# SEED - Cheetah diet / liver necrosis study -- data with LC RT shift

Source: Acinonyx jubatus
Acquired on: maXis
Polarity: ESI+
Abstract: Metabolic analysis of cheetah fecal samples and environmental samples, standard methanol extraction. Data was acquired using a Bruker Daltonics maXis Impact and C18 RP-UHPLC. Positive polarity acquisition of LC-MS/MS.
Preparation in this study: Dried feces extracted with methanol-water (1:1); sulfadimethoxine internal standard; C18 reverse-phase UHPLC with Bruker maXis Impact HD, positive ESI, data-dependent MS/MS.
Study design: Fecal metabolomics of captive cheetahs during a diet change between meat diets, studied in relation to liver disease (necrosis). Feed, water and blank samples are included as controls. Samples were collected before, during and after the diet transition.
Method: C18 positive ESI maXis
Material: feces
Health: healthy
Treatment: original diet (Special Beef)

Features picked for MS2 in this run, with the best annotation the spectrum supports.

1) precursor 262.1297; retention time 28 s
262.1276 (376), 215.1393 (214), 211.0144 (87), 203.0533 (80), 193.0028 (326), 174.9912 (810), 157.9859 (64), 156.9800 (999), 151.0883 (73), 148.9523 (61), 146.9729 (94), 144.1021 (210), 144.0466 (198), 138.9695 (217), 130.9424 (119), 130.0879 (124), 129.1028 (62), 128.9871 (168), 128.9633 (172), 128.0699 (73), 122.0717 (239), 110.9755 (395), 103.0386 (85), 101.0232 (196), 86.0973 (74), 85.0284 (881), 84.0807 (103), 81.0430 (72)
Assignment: Lipid: CAR 4:1;O2 (C11H19NO6, [M+H]+). Only the carbons, unsaturation and extra oxygens of the chain are known.
Peak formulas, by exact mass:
  262.1276 C11H20NO6+ precursor
  144.1021 C7H14NO2+ (loss of C4H6O4)
  128.0699 C6H10NO2+ (loss of C5H10O4)
  122.0717 C8H10O+•
  103.0386 C4H7O3+ (loss of C7H13NO3)
  101.0232 C4H5O3+ (loss of C7H15NO3)
  86.0973 C5H12N+ (loss of C6H8O6)
  85.0284 C4H5O2+ (loss of C7H15NO4)
  84.0807 C5H10N+ (loss of C6H10O6)

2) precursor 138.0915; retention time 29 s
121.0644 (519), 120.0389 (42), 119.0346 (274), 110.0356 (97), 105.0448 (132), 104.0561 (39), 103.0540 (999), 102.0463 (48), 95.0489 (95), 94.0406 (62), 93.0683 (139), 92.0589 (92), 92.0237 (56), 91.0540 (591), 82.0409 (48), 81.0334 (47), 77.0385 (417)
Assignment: Level 3: C8H11NO | [M+H]+ | Tyramine or isomer | NCCc1ccc(O)cc1. (Benzene and substituted derivatives).
Peak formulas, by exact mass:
  121.0644 C8H9O+ (loss of NH3)
  103.0540 C8H7+ (loss of H2O + NH3)
  95.0489 C6H7O+ (loss of C2H5N)
  91.0540 C7H7+ (loss of CH5NO)
  77.0385 C6H5+ (loss of C2H7NO)

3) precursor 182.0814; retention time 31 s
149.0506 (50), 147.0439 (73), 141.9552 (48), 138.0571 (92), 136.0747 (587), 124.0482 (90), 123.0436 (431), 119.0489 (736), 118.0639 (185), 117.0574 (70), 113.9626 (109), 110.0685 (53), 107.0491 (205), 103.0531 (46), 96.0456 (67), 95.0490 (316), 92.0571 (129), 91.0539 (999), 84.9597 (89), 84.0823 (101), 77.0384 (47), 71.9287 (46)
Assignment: Composition C9H12NO3+; not identified further. Class: Carboxylic acids and derivatives.
Peak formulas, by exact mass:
  147.0439 C9H7O2+ (loss of H2O + NH3)
  123.0436 C7H7O2+ (loss of C2H5NO)
  119.0489 C8H7O+ (loss of CH5NO2)
  107.0491 C7H7O+ (loss of C2H5NO2)
  95.0490 C6H7O+ (loss of C3H5NO2)
  91.0539 C7H7+ (loss of C2H5NO3)
  77.0384 C6H5+ (loss of C3H7NO3)

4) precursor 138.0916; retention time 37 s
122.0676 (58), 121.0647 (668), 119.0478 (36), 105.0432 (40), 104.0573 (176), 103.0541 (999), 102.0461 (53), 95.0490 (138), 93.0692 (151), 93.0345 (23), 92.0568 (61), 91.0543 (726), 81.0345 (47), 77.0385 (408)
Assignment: C8H11NO, seen as [M+H]+. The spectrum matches Tyramine, c1cc(O)ccc1CCN (MSI level 2). Compound class: Benzenoids / Benzene and substituted derivatives.
Peak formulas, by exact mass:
  121.0647 C8H9O+ (loss of NH3)
  103.0541 C8H7+ (loss of H2O + NH3)
  95.0490 C6H7O+ (loss of C2H5N)
  93.0692 C7H9+ (loss of CH3NO)
  91.0543 C7H7+ benzyl/tropylium
  77.0385 C6H5+ phenyl

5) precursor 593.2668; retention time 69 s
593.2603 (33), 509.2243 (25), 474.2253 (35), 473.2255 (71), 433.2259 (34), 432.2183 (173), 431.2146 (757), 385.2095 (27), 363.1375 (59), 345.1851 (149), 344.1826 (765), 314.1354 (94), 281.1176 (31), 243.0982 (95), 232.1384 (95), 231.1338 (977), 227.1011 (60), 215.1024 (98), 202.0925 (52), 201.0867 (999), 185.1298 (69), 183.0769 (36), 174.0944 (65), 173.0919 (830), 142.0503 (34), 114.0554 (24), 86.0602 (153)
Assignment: Ion C24H41N4O13+, likely [M+H]+ of C24H40N4O13; structure open. Class: Carboxylic acids and derivatives.
Possible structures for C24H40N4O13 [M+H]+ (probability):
  0.14 CC(C)C(NC(=O)C1CC(O)CN1C(=O)C1CC(O)CN1C(=O)C(N)COC1OC(CO)C(O)C(O)C1O)C(=O)O (in silico)
  0.86 other
Peak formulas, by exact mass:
  593.2603 C24H41N4O13+ precursor
  473.2255 C20H33N4O9+ (loss of C4H8O4)
  431.2146 C18H31N4O8+ (loss of C6H10O5)
  344.1826 C15H26N3O6+
  314.1354 C13H20N3O6+
  243.0982 C10H15N2O5+
  231.1338 C10H19N2O4+
  215.1024 C9H15N2O4+
  201.0867 C8H13N2O4+
  173.0919 C7H13N2O3+
  86.0602 C4H8NO+

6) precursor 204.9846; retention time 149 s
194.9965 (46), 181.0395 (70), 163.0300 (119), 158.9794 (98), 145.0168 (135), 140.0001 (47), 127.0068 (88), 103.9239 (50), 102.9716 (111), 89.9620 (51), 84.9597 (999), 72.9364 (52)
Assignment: Unassigned.

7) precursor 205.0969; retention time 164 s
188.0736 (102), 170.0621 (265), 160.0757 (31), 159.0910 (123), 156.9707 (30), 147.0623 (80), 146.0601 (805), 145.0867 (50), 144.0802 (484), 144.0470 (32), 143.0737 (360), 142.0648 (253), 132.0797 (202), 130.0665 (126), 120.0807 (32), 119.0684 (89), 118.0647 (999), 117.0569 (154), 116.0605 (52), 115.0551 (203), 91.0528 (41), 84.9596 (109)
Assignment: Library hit: Tryptophan; C11H12N2O2; [M+H]+; [nH]1cc(CC(N)C(=O)O)c2ccccc12. Compound class: Organoheterocyclic compounds > Indoles and derivatives.
Peak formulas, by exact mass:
  159.0910 C10H11N2+ tryptophan immonium
  146.0601 C9H8NO+ (loss of C2H5NO)
  144.0802 C10H10N+ (loss of CH3NO2)
  143.0737 C10H9N+•
  142.0648 C10H8N+ (loss of CH5NO2)
  118.0647 C8H8N+ (piece *c1c[nH]c2ccccc12)
  117.0569 C8H7N+•
  115.0551 C9H7+ (loss of C2H6N2O2)

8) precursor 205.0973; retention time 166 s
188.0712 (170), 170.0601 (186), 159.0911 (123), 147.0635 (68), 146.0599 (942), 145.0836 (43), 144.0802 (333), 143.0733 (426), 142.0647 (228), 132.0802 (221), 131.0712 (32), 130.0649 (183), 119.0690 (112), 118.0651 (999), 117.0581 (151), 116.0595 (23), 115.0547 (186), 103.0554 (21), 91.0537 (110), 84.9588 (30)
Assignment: Level 2: Tryptophan | C11H12N2O2 | [M+H]+ | NC(Cc1c[nH]c2ccccc12)C(=O)O Isomers are not excluded. Belongs to Organoheterocyclic compounds / Indoles and derivatives.
Peak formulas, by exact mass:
  188.0712 C11H10NO2+ (loss of NH3)
  170.0601 C11H8NO+ (loss of H2O + NH3)
  159.0911 C10H11N2+ tryptophan immonium
  146.0599 C9H8NO+ (loss of C2H5NO)
  144.0802 C10H10N+ (loss of CH3NO2)
  143.0733 C10H9N+•
  142.0647 C10H8N+ (loss of CH5NO2)
  132.0802 C9H10N+ (piece *Cc1c[nH]c2ccccc12)
  130.0649 C9H8N+ indolylmethyl (quinolinium)
  118.0651 C8H8N+ (piece *c1c[nH]c2ccccc12)
  117.0581 C8H7N+•
  115.0547 C9H7+ (loss of C2H6N2O2)
  91.0537 C7H7+ (loss of C4H6N2O2)

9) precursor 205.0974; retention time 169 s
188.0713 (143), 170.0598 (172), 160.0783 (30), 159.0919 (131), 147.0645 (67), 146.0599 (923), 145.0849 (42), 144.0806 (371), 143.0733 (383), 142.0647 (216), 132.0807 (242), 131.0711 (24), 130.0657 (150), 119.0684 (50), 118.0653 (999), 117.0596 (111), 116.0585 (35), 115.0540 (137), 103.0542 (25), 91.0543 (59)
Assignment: Putatively Tryptophan (C11H12N2O2, [M+H]+): NC(Cc1c[nH]c2ccccc12)C(=O)O Stereochemistry is not determined. Compound class: Organoheterocyclic compounds / Indoles and derivatives.
Peak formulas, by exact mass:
  188.0713 C11H10NO2+ (loss of NH3)
  170.0598 C11H8NO+ (loss of H2O + NH3)
  159.0919 C10H11N2+ tryptophan immonium
  146.0599 C9H8NO+ (loss of C2H5NO)
  144.0806 C10H10N+ (loss of CH3NO2)
  143.0733 C10H9N+•
  142.0647 C10H8N+ (loss of CH5NO2)
  132.0807 C9H10N+ (piece *Cc1c[nH]c2ccccc12)
  130.0657 C9H8N+ indolylmethyl (quinolinium)
  118.0653 C8H8N+ (piece *c1c[nH]c2ccccc12)
  115.0540 C9H7+ (loss of C2H6N2O2)
  91.0543 C7H7+ (loss of C4H6N2O2)

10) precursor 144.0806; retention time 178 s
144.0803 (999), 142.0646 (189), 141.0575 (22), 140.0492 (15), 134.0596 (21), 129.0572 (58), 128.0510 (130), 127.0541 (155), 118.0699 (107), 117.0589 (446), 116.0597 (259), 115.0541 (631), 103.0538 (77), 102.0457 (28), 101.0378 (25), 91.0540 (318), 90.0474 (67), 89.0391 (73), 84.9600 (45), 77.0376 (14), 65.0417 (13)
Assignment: Composition C10H10N+; not identified further. Class: Indoles and derivatives.
Peak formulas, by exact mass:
  144.0803 C10H10N+ precursor
  127.0541 C10H7+ (loss of NH3)
  115.0541 C9H7+ (loss of CH3N)
  103.0538 C8H7+ (loss of C2H3N)
  91.0540 C7H7+ (loss of C3H3N)
  90.0474 C7H6+•
  89.0391 C7H5+ (loss of C3H5N)

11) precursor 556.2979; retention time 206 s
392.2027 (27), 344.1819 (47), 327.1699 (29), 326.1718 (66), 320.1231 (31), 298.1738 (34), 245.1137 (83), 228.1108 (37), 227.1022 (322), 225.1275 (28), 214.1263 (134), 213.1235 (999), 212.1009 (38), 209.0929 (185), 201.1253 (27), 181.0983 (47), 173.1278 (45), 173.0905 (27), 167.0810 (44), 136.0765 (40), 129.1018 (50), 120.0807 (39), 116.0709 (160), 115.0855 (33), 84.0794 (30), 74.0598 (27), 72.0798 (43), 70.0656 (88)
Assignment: Ion C25H42N5O9+, likely [M+H]+ of C25H41N5O9; structure open.
Possible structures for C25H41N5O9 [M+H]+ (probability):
  0.21 CC(=O)NC(C(=O)NC(C(=O)NC(C(=O)N1CCCC1C(=O)N1CCCC1C(=O)O)C(C)C)C(C)O)C(C)O (in silico)
  0.79 other
Peak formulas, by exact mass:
  344.1819 C15H26N3O6+
  326.1718 C15H24N3O5+
  245.1137 C10H17N2O5+
  227.1022 C10H15N2O4+
  213.1235 C10H17N2O3+
  209.0929 C10H13N2O3+
  173.1278 C8H17N2O2+
  167.0810 C8H11N2O2+
  136.0765 C8H10NO+
  129.1018 C6H13N2O+
  116.0709 C5H10NO2+
  72.0798 C4H10N+
  70.0656 C4H8N+

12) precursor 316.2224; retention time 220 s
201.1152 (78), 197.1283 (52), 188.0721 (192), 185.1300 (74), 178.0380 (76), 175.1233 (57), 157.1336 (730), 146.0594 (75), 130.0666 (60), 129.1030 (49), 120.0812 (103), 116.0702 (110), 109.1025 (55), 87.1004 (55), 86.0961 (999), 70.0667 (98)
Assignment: Ion C15H30N3O4+, likely [M+H]+ of C15H29N3O4; structure open.
Peak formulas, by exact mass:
  197.1283 C10H17N2O2+ (loss of C5H13NO2)
  157.1336 C8H17N2O+ (loss of C7H13NO3)
  146.0594 C9H8NO+ (loss of C6H22N2O3)
  129.1030 C6H13N2O+ (loss of C9H17NO3)
  120.0812 C8H10N+ (loss of C7H20N2O4)
  116.0702 C5H10NO2+
  86.0961 C5H12N+

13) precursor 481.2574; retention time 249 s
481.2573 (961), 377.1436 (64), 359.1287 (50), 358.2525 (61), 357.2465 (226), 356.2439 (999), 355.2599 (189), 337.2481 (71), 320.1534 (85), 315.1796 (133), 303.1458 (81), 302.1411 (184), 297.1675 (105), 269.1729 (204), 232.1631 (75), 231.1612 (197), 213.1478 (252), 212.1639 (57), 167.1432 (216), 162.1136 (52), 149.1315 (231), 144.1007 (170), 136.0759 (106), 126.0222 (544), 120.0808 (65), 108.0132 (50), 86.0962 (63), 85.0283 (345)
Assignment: Ion C21H41N2O8S+, likely [M+H]+ of C21H40N2O8S; structure open. Class: Fatty Acyls.
Possible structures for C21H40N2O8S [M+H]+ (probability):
  0.22 C[N+](C)(C)CC(CC(=O)[O-])OC(=O)CCCCCCCCCCC(=O)NCCS(=O)(=O)O (in silico)
  0.78 other
Peak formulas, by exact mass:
  481.2573 C21H41N2O8S+ precursor
  356.2439 C19H34NO5+ (loss of C2H7NO3S)
  355.2599 C19H35N2O4+ (loss of C2H6O4S)
  337.2481 C19H33N2O3+ (loss of C2H8O5S)
  320.1534 C14H26NO5S+ (loss of C7H15NO3)
  315.1796 C16H27O6+ (loss of C5H14N2O2S)
  302.1411 C14H24NO4S+ (loss of C7H17NO4)
  231.1612 C15H21NO+•
  213.1478 C12H21O3+
  212.1639 C12H22NO2+
  167.1432 C11H19O+
  136.0759 C8H10NO+
  126.0222 C2H8NO3S+
  120.0808 C8H10N+
  86.0962 C5H12N+
  85.0283 C4H5O2+

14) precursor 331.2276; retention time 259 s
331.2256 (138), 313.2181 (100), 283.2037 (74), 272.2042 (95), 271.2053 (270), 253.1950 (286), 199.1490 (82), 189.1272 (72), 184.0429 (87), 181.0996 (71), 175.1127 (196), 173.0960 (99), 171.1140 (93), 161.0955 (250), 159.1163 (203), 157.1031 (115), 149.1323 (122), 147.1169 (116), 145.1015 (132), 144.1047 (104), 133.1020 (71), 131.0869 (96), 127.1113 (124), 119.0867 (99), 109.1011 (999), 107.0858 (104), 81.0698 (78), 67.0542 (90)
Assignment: Composition C21H31O3+; not identified further.
Peak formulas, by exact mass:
  331.2256 C21H31O3+ precursor
  271.2053 C19H27O+ (loss of C2H4O2)
  253.1950 C19H25+ (loss of C2H6O3)
  199.1490 C15H19+ (loss of C6H12O3)
  189.1272 C13H17O+ (loss of C8H14O2)
  175.1127 C12H15O+ (loss of C9H16O2)
  173.0960 C12H13O+ (loss of C9H18O2)
  161.0955 C11H13O+ (loss of C10H18O2)
  159.1163 C12H15+ (loss of C9H16O3)
  149.1323 C11H17+ (loss of C10H14O3)
  147.1169 C11H15+ (loss of C10H16O3)
  145.1015 C11H13+ (loss of C10H18O3)
  133.1020 C10H13+ (loss of C11H18O3)
  127.1113 C8H15O+
  109.1011 C8H13+
  107.0858 C8H11+
  81.0698 C6H9+
  67.0542 C5H7+

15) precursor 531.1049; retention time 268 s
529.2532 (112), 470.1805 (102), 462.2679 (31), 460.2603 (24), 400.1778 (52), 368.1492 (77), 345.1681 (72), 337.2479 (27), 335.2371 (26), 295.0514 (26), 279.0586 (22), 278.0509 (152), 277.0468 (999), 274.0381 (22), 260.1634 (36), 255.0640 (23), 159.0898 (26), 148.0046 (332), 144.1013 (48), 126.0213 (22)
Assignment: Composition C30H20NaO8+; not identified further.
Peak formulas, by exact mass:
  277.0468 C15H10NaO4+

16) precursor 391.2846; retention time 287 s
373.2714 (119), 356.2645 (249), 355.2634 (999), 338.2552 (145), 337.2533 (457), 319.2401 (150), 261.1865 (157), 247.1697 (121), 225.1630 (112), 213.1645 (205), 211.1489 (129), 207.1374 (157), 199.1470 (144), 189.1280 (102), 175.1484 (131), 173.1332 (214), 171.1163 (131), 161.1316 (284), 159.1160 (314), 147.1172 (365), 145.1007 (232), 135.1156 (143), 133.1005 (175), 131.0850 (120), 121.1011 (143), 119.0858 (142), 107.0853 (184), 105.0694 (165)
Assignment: Ion C24H39O4+, likely [M+H]+ of C24H38O4; structure open. Class: Steroids and steroid derivatives.
Possible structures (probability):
  0.16 CC(CCC(=O)O)C1CCC2C3CC(=O)C4CC(O)CCC4(C)C3CCC12C as [M+H]+
  0.06 3beta,7beta-Dihydroxychol-5-en-24-oic Acid, CC(CCC(=O)O)C1CCC2C3C(O)C=C4CC(O)CCC4(C)C3CCC12C as [M+H]+
  0.04 Muricholic acid, CC(CCC(=O)O)C1CCC2C3C(O)C(O)C4CC(O)CCC4(C)C3CCC12C as [M+H-H2O]+
  0.04 12alpha-hydroxy-3-oxo-5beta-cholan-24-oate, CC(CCC(=O)O)C1CCC2C3CCC4CC(=O)CCC4(C)C3CC(O)C12C as [M+H]+
  0.70 other
Peak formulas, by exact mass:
  355.2634 C24H35O2+ (loss of 2 H2O)
  337.2533 C24H33O+ (loss of 3 H2O)
  247.1697 C16H23O2+ (loss of C8H16O2)
  213.1645 C16H21+ (loss of C8H18O4)
  211.1489 C16H19+ (loss of C8H20O4)
  207.1374 C13H19O2+ (loss of C11H20O2)
  189.1280 C13H17O+
  175.1484 C13H19+
  173.1332 C13H17+
  171.1163 C13H15+
  161.1316 C12H17+
  159.1160 C12H15+
  147.1172 C11H15+
  145.1007 C11H13+
  133.1005 C10H13+
  131.0850 C10H11+
  121.1011 C9H13+
  119.0858 C9H11+
  107.0853 C8H11+
  105.0694 C8H9+

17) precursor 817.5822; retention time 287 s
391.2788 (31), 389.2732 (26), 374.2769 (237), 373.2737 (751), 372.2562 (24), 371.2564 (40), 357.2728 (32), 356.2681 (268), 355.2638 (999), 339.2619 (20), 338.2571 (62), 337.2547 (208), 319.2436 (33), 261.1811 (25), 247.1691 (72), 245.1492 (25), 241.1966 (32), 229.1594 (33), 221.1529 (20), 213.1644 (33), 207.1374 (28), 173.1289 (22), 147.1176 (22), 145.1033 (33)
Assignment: Composition C48H81O10+; not identified further. Class: Steroids and steroid derivatives.
Possible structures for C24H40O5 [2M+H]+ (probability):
  0.30 cholic acid, CC(CCC(=O)O)C1CCC2C3C(O)CC4CC(O)CCC4(C)C3CC(O)C12C
  0.70 other
Peak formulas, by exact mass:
  373.2737 C24H37O3+
  355.2638 C24H35O2+
  247.1691 C16H23O2+

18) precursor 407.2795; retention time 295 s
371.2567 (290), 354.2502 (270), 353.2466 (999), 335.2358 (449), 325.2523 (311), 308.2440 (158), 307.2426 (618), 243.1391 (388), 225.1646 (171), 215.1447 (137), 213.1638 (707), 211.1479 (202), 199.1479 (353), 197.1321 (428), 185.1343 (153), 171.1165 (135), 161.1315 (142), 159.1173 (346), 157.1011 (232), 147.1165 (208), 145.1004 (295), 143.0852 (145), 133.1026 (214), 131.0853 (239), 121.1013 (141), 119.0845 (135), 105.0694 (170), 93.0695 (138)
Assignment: Neutral formula C24H38O5 ([M+H]+); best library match 3-alpha-7-beta-12-keto, SMILES CC(CCC(=O)O)C1CCC2C3C(O)CC4CC(O)CCC4(C)C3CC(=O)C12C. A positional isomer or stereoisomer could give the same spectrum. Class: Steroids and steroid derivatives.
Peak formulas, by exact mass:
  371.2567 C24H35O3+ (loss of 2 H2O)
  353.2466 C24H33O2+ (loss of 3 H2O)
  335.2358 C24H31O+ (loss of H8O4)
  325.2523 C23H33O+ (loss of CH6O4)
  307.2426 C23H31+ (loss of CH8O5)
  213.1638 C16H21+ (loss of C8H18O5)
  211.1479 C16H19+ (loss of C8H20O5)
  199.1479 C15H19+
  197.1321 C15H17+
  171.1165 C13H15+
  161.1315 C12H17+
  159.1173 C12H15+
  157.1011 C12H13+
  147.1165 C11H15+
  145.1004 C11H13+
  143.0852 C11H11+
  131.0853 C10H11+
  121.1013 C9H13+
  105.0694 C8H9+

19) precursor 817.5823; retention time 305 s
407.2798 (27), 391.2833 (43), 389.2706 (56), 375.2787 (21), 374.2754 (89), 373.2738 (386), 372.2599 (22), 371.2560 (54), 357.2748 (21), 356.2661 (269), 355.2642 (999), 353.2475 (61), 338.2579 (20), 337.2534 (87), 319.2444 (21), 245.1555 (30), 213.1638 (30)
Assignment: Composition C48H81O10+; not identified further. Class: Steroids and steroid derivatives.
Possible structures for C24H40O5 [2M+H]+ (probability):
  0.30 cholic acid, CC(CCC(=O)O)C1CCC2C3C(O)CC4CC(O)CCC4(C)C3CC(O)C12C
  0.70 other
Peak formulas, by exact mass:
  391.2833 C24H39O4+
  373.2738 C24H37O3+
  355.2642 C24H35O2+
  353.2475 C24H33O2+
  337.2534 C24H33O+

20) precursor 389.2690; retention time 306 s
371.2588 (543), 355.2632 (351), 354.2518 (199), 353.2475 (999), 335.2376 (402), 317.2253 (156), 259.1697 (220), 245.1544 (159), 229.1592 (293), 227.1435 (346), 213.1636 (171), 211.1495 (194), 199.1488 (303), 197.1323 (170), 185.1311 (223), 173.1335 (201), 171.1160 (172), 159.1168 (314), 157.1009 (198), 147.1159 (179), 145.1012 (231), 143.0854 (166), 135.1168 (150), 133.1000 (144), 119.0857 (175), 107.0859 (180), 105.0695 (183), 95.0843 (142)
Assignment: Composition C24H37O4+; not identified further. Class: Steroids and steroid derivatives.
Peak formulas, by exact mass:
  371.2588 C24H35O3+ (loss of H2O)
  353.2475 C24H33O2+ (loss of 2 H2O)
  335.2376 C24H31O+ (loss of 3 H2O)
  317.2253 C24H29+ (loss of H8O4)
  259.1697 C17H23O2+ (loss of C7H14O2)
  245.1544 C16H21O2+ (loss of C8H16O2)
  229.1592 C16H21O+ (loss of C8H16O3)
  227.1435 C16H19O+ (loss of C8H18O3)
  213.1636 C16H21+ (loss of C8H16O4)
  199.1488 C15H19+ (loss of C9H18O4)
  197.1323 C15H17+ (loss of C9H20O4)
  173.1335 C13H17+
  171.1160 C13H15+
  159.1168 C12H15+
  157.1009 C12H13+
  145.1012 C11H13+
  143.0854 C11H11+
  135.1168 C10H15+
  119.0857 C9H11+
  107.0859 C8H11+
  105.0695 C8H9+
